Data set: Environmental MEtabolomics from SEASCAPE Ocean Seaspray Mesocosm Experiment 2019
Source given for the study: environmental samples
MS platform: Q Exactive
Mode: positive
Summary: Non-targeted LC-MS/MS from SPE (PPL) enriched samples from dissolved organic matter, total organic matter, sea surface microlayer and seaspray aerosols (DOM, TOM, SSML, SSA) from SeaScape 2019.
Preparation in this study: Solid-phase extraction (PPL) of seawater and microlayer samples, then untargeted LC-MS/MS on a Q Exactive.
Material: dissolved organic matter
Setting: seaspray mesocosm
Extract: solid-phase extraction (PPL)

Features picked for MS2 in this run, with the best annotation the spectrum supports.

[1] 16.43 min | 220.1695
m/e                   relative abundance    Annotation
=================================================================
85.101                2
94.065                11                    C6H8N+
118.065               1
136.075               100                   C8H10NO+ (loss of C6H12)
220.169               9                     C14H22NO+ (precursor)
-> Likely formula C14H21NO ([M+H]+, ion C14H22NO+). Estimated probability 0.98.

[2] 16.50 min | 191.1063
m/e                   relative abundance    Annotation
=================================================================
81.033                5                     C5H5O+
95.049                5                     C6H7O+ (loss of C6H8O)
95.085                5                     C7H11+ (loss of C5H4O2)
107.085               5                     C8H11+ (loss of C4H4O2)
121.101               5                     C9H13+ (loss of C3H2O2)
123.080               6                     C8H11O+ (loss of C4H4O)
131.085               4                     C10H11+ (loss of C2H4O2)
135.117               14                    C10H15+ (loss of C2O2)
145.101               16                    C11H13+ (loss of CH2O2)
149.096               5                     C10H13O+ (loss of C2H2O)
163.112               6                     C11H15O+ (loss of CO)
173.096               9                     C12H13O+ (loss of H2O)
176.083               6                     C11H12O2+•
191.106               100                   C12H15O2+ (precursor)
-> Likely formula C12H14O2 ([M+H]+, ion C12H15O2+). Estimated probability 0.81.

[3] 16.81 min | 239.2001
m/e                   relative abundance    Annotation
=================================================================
57.070                12                    C4H9+
89.059                14
123.116               19                    C9H15+
137.096               49                    C9H13O+
137.132               18                    C10H17+
139.112               93                    C9H15O+
151.112               15                    C10H15O+ (loss of C5H12O)
165.127               100                   C11H17O+ (loss of C4H10O)
183.117               12
183.138               17                    C11H19O2+ (loss of C4H8)
195.174               40                    C13H23O+ (loss of C2H4O)
197.132               14
208.088               22
221.190               22                    C15H25O+ (loss of H2O)
-> The ion is C15H27O2+. Estimated probability 1.00.

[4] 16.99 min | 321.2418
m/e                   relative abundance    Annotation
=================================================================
81.069                15                    C6H9+
95.085                20                    C7H11+
97.064                13                    C6H9O+
105.033               40                    C7H5O+
107.084               13
109.101               26                    C8H13+
121.100               15                    C9H13+
137.096               31                    C9H13O+
151.110               13
193.158               100                   C13H21O+
195.099               22
221.188               13
303.191               23
321.239               38                    C20H33O3+ (precursor)
-> The ion is C20H33O3+. Estimated probability 1.00.

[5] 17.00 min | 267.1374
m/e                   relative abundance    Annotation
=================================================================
155.085               19                    C12H11+
181.101               78                    C14H13+ (loss of C4H6O2)
194.109               19                    C15H14+•
197.096               22                    C14H13O+ (loss of C4H6O)
207.117               19                    C16H15+ (loss of C2H4O2)
217.195               20
221.133               23
223.148               52                    C17H19+ (loss of CO2)
225.128               25                    C16H17O+ (loss of C2H2O)
238.098               30                    C16H14O2+•
239.143               19                    C17H19O+ (loss of CO)
249.129               31
252.115               83                    C17H16O2+•
267.138               100                   C18H19O2+ (precursor)
-> The ion is C18H19O2+. Estimated probability 0.97.

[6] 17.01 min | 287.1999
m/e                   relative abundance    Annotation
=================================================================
133.101               8                     C10H13+
145.101               18                    C11H13+
157.101               8                     C12H13+
159.116               12                    C12H15+
171.117               10                    C13H15+
185.132               10                    C14H17+
199.149               8                     C15H19+ (loss of C4H8O2)
211.148               15                    C16H19+ (loss of C3H8O2)
213.127               15                    C15H17O+ (loss of C4H10O)
227.143               18                    C16H19O+ (loss of C3H8O)
227.178               9                     C17H23+ (loss of C2H4O2)
251.179               10                    C19H23+ (loss of 2 H2O)
269.190               29                    C19H25O+ (loss of H2O)
287.201               100                   C19H27O2+ (precursor)
-> The ion is C19H27O2+. Estimated probability 1.00.
Structure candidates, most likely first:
  4-Androstene-3,17-dione, CC12CCC3C(CCC4=CC(=O)CCC43C)C1CCC2=O as [M+H]+, p=16%
  3beta-Hydroxy-5alpha-androstane-7,17-dione, CC12CCC3C(C(=O)CC4CC(O)CCC43C)C1CCC2=O as [M+H-H2O]+, p=5%
  CC12CCC3C(CCC45CC4C(=O)CCC35)C1CCC2=O as [M+H]+, p=4%
  other, p=75%

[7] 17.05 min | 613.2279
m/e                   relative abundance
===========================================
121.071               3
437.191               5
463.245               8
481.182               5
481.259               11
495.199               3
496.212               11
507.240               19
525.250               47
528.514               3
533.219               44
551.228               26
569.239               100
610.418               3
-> Not annotated.

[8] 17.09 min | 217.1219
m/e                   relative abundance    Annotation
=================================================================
105.070               9                     C8H9+
131.085               24                    C10H11+ (loss of C4H6O2)
143.085               10                    C11H11+ (loss of C3H6O2)
145.101               12                    C11H13+ (loss of C3H4O2)
147.080               4                     C10H11O+ (loss of C4H6O)
157.101               5                     C12H13+ (loss of C2H4O2)
171.117               40                    C13H15+ (loss of CH2O2)
173.132               18                    C13H17+ (loss of CO2)
175.075               15                    C11H11O2+ (loss of C3H6)
175.112               6                     C12H15O+ (loss of C2H2O)
189.127               13                    C13H17O+ (loss of CO)
199.112               25                    C14H15O+ (loss of H2O)
202.076               5
217.121               100                   C14H17O2+ (precursor)
-> The ion is C14H17O2+. Estimated probability 1.00.

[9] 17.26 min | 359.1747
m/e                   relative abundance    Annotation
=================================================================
91.054                3
167.085               1
235.086               7                     C15H11N2O+
236.094               3
249.102               6                     C16H13N2O+
253.097               100                   C15H13N2O2+
267.112               3
268.120               12                    C16H16N2O2+•
327.148               10                    C22H19N2O+ (loss of CH4O)
341.209               1
344.142               1
359.175               91                    C23H23N2O2+ (precursor)
-> Likely formula C23H22N2O2 ([M+H]+, ion C23H23N2O2+). Estimated probability 0.88.

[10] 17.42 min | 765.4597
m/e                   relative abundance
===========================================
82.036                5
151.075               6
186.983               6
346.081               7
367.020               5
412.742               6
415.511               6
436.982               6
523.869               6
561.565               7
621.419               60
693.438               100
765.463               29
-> Unknown.

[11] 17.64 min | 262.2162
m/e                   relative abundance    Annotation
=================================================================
94.065                5                     C6H8N+
136.112               3
178.122               100                   C11H16NO+ (loss of C6H12)
220.169               55                    C14H22NO+ (loss of C3H6)
262.216               15                    C17H28NO+ (precursor)
-> Likely formula C17H27NO ([M+H]+, ion C17H28NO+). Estimated probability 0.99.
Structure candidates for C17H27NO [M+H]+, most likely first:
  N-[2,6-di(propan-2-yl)phenyl]pentanamide, CCCCC(=O)Nc1c(C(C)C)cccc1C(C)C, p=28%
  N-[2,6-di(propan-2-yl)phenyl]-3-methylbutanamide, CC(C)CC(=O)Nc1c(C(C)C)cccc1C(C)C, p=4%
  other, p=68%

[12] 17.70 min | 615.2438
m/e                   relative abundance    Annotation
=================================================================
149.023               5                     C8H5O3+
271.142               3
439.210               4                     C26H31O6+
455.170               4
469.184               6                     C26H29O8+
483.274               6                     C30H35N4O2+
484.209               4
495.239               16                    C30H31N4O3+
509.254               3
521.217               41
527.264               31                    C31H35N4O4+ (loss of C2O4)
553.244               27                    C32H33N4O5+ (loss of CH2O3)
569.241               4
571.254               100                   C32H35N4O6+ (loss of CO2)
-> Likely formula C33H34N4O8 ([M+H]+, ion C33H35N4O8+). Estimated probability 0.96.

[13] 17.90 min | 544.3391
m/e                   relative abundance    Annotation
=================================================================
60.081                2
86.096                10                    C5H12N+
104.107               40                    C5H14NO+
125.000               6                     C2H6O4P+
184.073               100                   C5H15NO4P+
258.111               1
-> Fragments are those of a lysophosphatidylcholine. Mass fits LPC 20:4, C28H50NO7P, as [M+H]+.

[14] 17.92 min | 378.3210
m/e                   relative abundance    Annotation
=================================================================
55.054                8                     C4H7+
73.064                100                   C4H9O+
76.897                1
77.910                1
91.075                1
114.920               1
142.033               1
145.122               3
151.837               1
189.949               1
194.102               2
209.199               1
242.024               1
267.957               1
-> The ion is C20H44NO5+. Estimated probability 0.98.
Structure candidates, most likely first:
  1,6,11,16,21-pentaoxacyclopentacosane, C1CCOCCCCOCCCCOCCCCOCCCCOC1 as [M+NH4]+, p=49%
  4-[4-[4-[4-(4-aminobutoxy)butoxy]butoxy]butoxy]butan-1-ol, NCCCCOCCCCOCCCCOCCCCOCCCCO as [M+H]+, p=6%
  other, p=45%

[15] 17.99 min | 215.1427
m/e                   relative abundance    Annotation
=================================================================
131.085               7                     C10H11+ (loss of C5H8O)
145.101               7                     C11H13+ (loss of C4H6O)
149.096               3                     C10H13O+ (loss of C5H6)
155.086               5                     C12H11+ (loss of C3H8O)
159.080               4                     C11H11O+ (loss of C4H8)
159.117               5                     C12H15+ (loss of C3H4O)
169.101               5                     C13H13+ (loss of C2H6O)
171.117               6                     C13H15+ (loss of C2H4O)
173.096               5                     C12H13O+ (loss of C3H6)
173.132               5                     C13H17+ (loss of C2H2O)
187.112               5                     C13H15O+ (loss of C2H4)
187.148               19                    C14H19+ (loss of CO)
197.132               27                    C15H17+ (loss of H2O)
215.143               100                   C15H19O+ (precursor)
-> The ion is C15H19O+. Estimated probability 1.00.

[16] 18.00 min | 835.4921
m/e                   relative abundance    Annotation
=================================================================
347.193               16                    C17H28N2NaO4+
380.194               29                    C20H27N3NaO3+
398.204               28                    C20H29N3NaO4+
418.267               100                   C21H37N3NaO4+
419.270               22
511.288               22
565.336               23
566.340               11
611.342               8
704.398               24                    C37H55N5NaO7+
705.399               10
722.408               24                    C37H57N5NaO8+
723.415               9
835.494               8                     C43H68N6NaO9+ (precursor)
-> Likely formula C43H68N6O9 ([M+Na]+, ion C43H68N6NaO9+). Estimated probability 0.93.

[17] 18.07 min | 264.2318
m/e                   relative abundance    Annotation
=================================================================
60.044                3                     C2H6NO+
81.069                3                     C6H9+
95.085                6                     C7H11+
109.101               8                     C8H13+
121.101               2                     C9H13+
123.117               6                     C9H15+
128.107               3                     C7H14NO+
135.117               6                     C10H15+
137.132               4                     C10H17+
140.107               8                     C8H14NO+
149.132               14                    C11H17+
191.179               2                     C14H23+ (loss of C3H7NO)
205.195               40                    C15H25+ (loss of C2H5NO)
264.232               100                   C17H30NO+ (precursor)
-> Likely formula C17H29NO ([M+H]+, ion C17H30NO+). Estimated probability 0.91.
Structure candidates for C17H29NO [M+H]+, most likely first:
  N-[(2E,6E)-3,7,11-trimethyldodeca-2,6,10-trienyl]acetamide, CC(=O)NCC=C(C)CCC=C(C)CCC=C(C)C, p=41%
  other, p=59%

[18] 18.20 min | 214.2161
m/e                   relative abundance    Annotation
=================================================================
84.081                1                     C5H10N+
102.091               1                     C5H12NO+
130.159               12                    C8H20N+ (loss of C5H8O)
141.001               3
158.026               1
158.154               7                     C9H20NO+ (loss of C4H8)
214.216               100                   C13H28NO+ (precursor)
-> Likely formula C13H27NO ([M+H]+, ion C13H28NO+). Estimated probability 0.98.

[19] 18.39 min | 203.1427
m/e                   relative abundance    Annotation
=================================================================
119.085               2                     C9H11+ (loss of C5H8O)
133.101               2                     C10H13+ (loss of C4H6O)
143.085               1
145.101               1
147.116               1
157.101               3                     C12H13+ (loss of C2H6O)
159.117               1                     C12H15+ (loss of C2H4O)
161.096               1
161.132               2                     C12H17+ (loss of C2H2O)
170.109               5                     C13H14+•
175.112               1
185.132               25                    C14H17+ (loss of H2O)
203.143               100                   C14H19O+ (precursor)
-> The ion is C14H19O+. Estimated probability 1.00.

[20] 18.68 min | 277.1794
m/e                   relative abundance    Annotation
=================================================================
161.096               23                    C11H13O+
163.074               22                    C10H11O2+
165.054               31                    C9H9O3+
203.107               28                    C13H15O2+ (loss of C4H10O)
219.137               20                    C14H19O2+ (loss of C3H6O)
221.116               100                   C13H17O3+ (loss of C4H8)
231.116               19
235.166               38
244.120               35
249.128               38
253.008               29
259.169               19                    C17H23O2+ (loss of H2O)
262.134               20
277.180               82                    C17H25O3+ (precursor)
-> The ion is C17H25O3+. Estimated probability 1.00.

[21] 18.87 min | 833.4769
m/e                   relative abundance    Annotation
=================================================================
345.176               9                     C14H25N4O6+
352.200               8
354.215               7
380.194               27                    C20H27N3NaO3+
398.204               26                    C20H29N3NaO4+
416.251               100                   C21H35N3NaO4+
417.255               23
511.288               18
563.319               22
564.324               11
609.325               11                    C31H46N4NaO7+
702.383               14                    C37H53N5NaO7+
720.393               17
721.398               8
-> Likely formula C43H66N6O9 ([M+Na]+, ion C43H66N6NaO9+). Estimated probability 0.91.

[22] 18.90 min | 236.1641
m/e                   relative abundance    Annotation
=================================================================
83.085                8                     C6H11+
120.080               10                    C8H10N+
136.076               8                     C8H10NO+
150.091               9                     C9H12NO+ (loss of C5H10O)
162.091               27                    C10H12NO+ (loss of C4H10O)
163.099               52                    C10H13NO+•
166.086               48                    C9H12NO2+ (loss of C5H10)
176.143               70                    C12H18N+ (loss of C2H4O2)
178.122               13                    C11H16NO+ (loss of C3H6O)
190.159               9                     C13H20N+ (loss of CH2O2)
191.167               58                    C13H21N+•
204.137               9                     C13H18NO+ (loss of CH4O)
219.162               22                    C14H21NO+•
236.164               100                   C14H22NO2+ (precursor)
-> Likely formula C14H21NO2 ([M+H]+, ion C14H22NO2+). Estimated probability 0.94.

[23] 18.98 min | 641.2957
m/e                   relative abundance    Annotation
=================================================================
493.261               15                    C33H35NO3+•
495.237               30
496.247               16                    C32H34NO4+
524.279               20                    C34H38NO4+
537.246               30                    C29H35N3O7+•
539.264               13                    C32H35N4O4+
552.272               25
565.279               17                    C34H37N4O4+ (loss of C2H4O3)
568.267               100                   C35H38NO6+ (loss of CH3N3O)
581.273               18                    C34H37N4O5+ (loss of C2H4O2)
595.291               20                    C35H39N4O5+ (loss of CH2O2)
597.307               70                    C35H41N4O5+ (loss of CO2)
609.264               14
641.291               35                    C36H41N4O7+ (precursor)
-> Likely formula C36H40N4O7 ([M+H]+, ion C36H41N4O7+). Estimated probability 0.92.
Structure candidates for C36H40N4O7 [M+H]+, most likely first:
  CCC1c2cc3[nH]c4c(c3C)C(=O)C(O)(C(=O)OC)c4c3nc(cc4[nH]c(cc(n2)C1C)c(C(C)=O)c4C)C(C)C3CCC(=O)OC, p=4%
  CCC1=C(C)C2=CC3=NC(=C(C)C3=CO)C=C3NC(=C(CC(=O)OC)C4=NC(=CC1=N2)C(C)=C4C(=O)OC)C(CCC(=O)OC)C3C, p=3%
  CCC1=C(C)C2=NC1=CC1=NC(=C(CC(=O)OC)C3=NC(=CC4=NC(=C2)C(C(C)O)=C4C)C(C)C3CCC(=O)OC)C(C(=O)O)=C1C (in silico), p=3%
  other, p=90%

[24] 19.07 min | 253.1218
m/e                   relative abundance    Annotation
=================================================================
147.044               100                   C9H7O2+
161.059               18                    C10H9O2+ (loss of C7H8)
194.108               3
197.096               10                    C14H13O+ (loss of C3H4O)
197.132               3
208.096               6
209.132               4                     C16H17+ (loss of CO2)
211.111               4                     C15H15O+ (loss of C2H2O)
211.148               3
224.083               3
235.111               34                    C17H15O+ (loss of H2O)
236.119               5
238.098               44                    C16H14O2+•
253.122               67                    C17H17O2+ (precursor)
-> The ion is C17H17O2+. Estimated probability 0.99.

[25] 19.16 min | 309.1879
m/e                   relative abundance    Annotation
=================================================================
81.069                2
109.101               2
123.117               2
133.101               2
149.133               2
179.052               33                    C10H11OS+
195.084               3
197.062               3
207.102               5
235.114               2
253.126               100                   C14H21O2S+ (loss of C4H8)
259.242               3
294.081               4
309.187               7                     C18H29O2S+ (precursor)
-> Best ion formula, uncertain: C18H29O2S+. Estimated probability 0.68.

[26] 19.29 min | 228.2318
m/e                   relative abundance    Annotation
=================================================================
57.070                1                     C4H9+
71.085                1                     C5H11+
74.060                1                     C3H8NO+
88.075                5                     C4H10NO+
102.091               3                     C5H12NO+
116.107               2                     C6H14NO+
130.122               1                     C7H16NO+ (loss of C7H14)
144.137               1
228.232               100                   C14H30NO+ (precursor)
-> [M+H]+ of C14H29NO: Tetradecanamide, CCCCCCCCCCCCCC(N)=O, or an isomer much like it. Estimated probability 0.91.
Structure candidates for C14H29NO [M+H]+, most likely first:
  Tetradecanamide, CCCCCCCCCCCCCC(N)=O, p=91%
  other, p=9%

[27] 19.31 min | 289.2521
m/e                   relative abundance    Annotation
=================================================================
81.070                16                    C6H9+
95.085                20                    C7H11+
107.085               17                    C8H11+
109.101               21                    C8H13+
147.117               16                    C11H15+
159.117               26                    C12H15+
161.132               18                    C12H17+
173.132               17                    C13H17+
211.111               22
215.179               23                    C16H23+ (loss of C4H10O)
243.210               18                    C18H27+ (loss of C2H6O)
258.104               16
271.241               65                    C20H31+ (loss of H2O)
289.251               100                   C20H33O+ (precursor)
-> The ion is C20H33O+. Estimated probability 1.00.

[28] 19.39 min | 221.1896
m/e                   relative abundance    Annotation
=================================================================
94.065                3
95.068                1
133.101               1                     C10H13+ (loss of C5H12O)
151.111               5                     C10H15O+ (loss of C5H10)
165.055               3
165.127               11                    C11H17O+ (loss of C4H8)
179.106               3
193.065               2
197.038               1
203.179               3                     C15H23+ (loss of H2O)
206.109               1
211.054               1
215.049               2
221.190               100                   C15H25O+ (precursor)
-> Likely formula C15H24O ([M+H]+, ion C15H25O+). Estimated probability 0.93.

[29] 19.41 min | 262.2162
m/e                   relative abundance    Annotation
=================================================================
94.065                18                    C6H8N+
136.112               8                     C9H14N+
220.169               100                   C14H22NO+ (loss of C3H6)
242.072               1
247.111               2
262.216               24                    C17H28NO+ (precursor)
-> The ion is C17H28NO+. Estimated probability 1.00.

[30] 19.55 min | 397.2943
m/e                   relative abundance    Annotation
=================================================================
71.085                28                    C5H11+
85.101                16                    C6H13+
89.059                44
93.070                15                    C7H9+
107.085               8                     C8H11+
121.064               100                   C8H9O+
133.085               22
135.080               10                    C9H11O+
147.080               13                    C10H11O+
149.095               14                    C10H13O+
165.091               39                    C10H13O2+
247.204               12                    C17H27O+
383.998               10
397.290               8                     C23H41O5+ (precursor)
-> Likely formula C23H40O5 ([M+H]+, ion C23H41O5+). Class: Phenol ethers. Estimated probability 0.97.
Structure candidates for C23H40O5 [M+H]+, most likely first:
  nonoxynol 4, CCCCCCCCCc1ccc(OCCOCCOCCOCCO)cc1, p=48%
  other, p=52%

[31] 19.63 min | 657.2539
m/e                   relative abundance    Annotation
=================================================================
439.212               40                    C27H27N4O2+
440.219               40
483.202               73                    C28H27N4O4+
484.208               29
510.183               23
521.218               67                    C31H29N4O4+
522.224               26
525.249               59                    C31H33N4O4+
526.255               46                    C31H34N4O4+•
553.244               70                    C32H33N4O5+
569.238               19                    C32H33N4O6+ (loss of C3H4O3)
570.247               100                   C34H36NO7+ (loss of CHN3O2)
571.250               21
579.223               33                    C33H31N4O6+ (loss of C2H6O3)
-> Likely formula C35H36N4O9 ([M+H]+, ion C35H37N4O9+). Estimated probability 0.96.

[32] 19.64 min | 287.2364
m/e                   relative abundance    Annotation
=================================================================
95.085                8                     C7H11+
109.101               7                     C8H13+
121.101               7                     C9H13+
123.117               8                     C9H15+
147.117               7                     C11H15+
159.117               8                     C12H15+
177.067               9
185.132               8                     C14H17+
199.148               7                     C15H19+ (loss of C5H12O)
213.164               9
227.179               9                     C17H23+ (loss of C3H8O)
243.210               12                    C18H27+ (loss of C2H4O)
269.226               17                    C20H29+ (loss of H2O)
287.237               100                   C20H31O+ (precursor)
-> The ion is C20H31O+. Estimated probability 1.00.

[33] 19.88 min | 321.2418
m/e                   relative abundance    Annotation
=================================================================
81.070                64                    C6H9+
99.080                83                    C6H11O+
109.101               91                    C8H13+
121.101               77                    C9H13+
127.075               100                   C7H11O2+
137.096               42                    C9H13O+
157.101               42                    C12H13+
173.133               49                    C13H17+
235.111               50
252.239               41
261.166               45
271.242               89
278.129               47
303.175               65
-> The ion is C20H33O3+. Estimated probability 0.99.
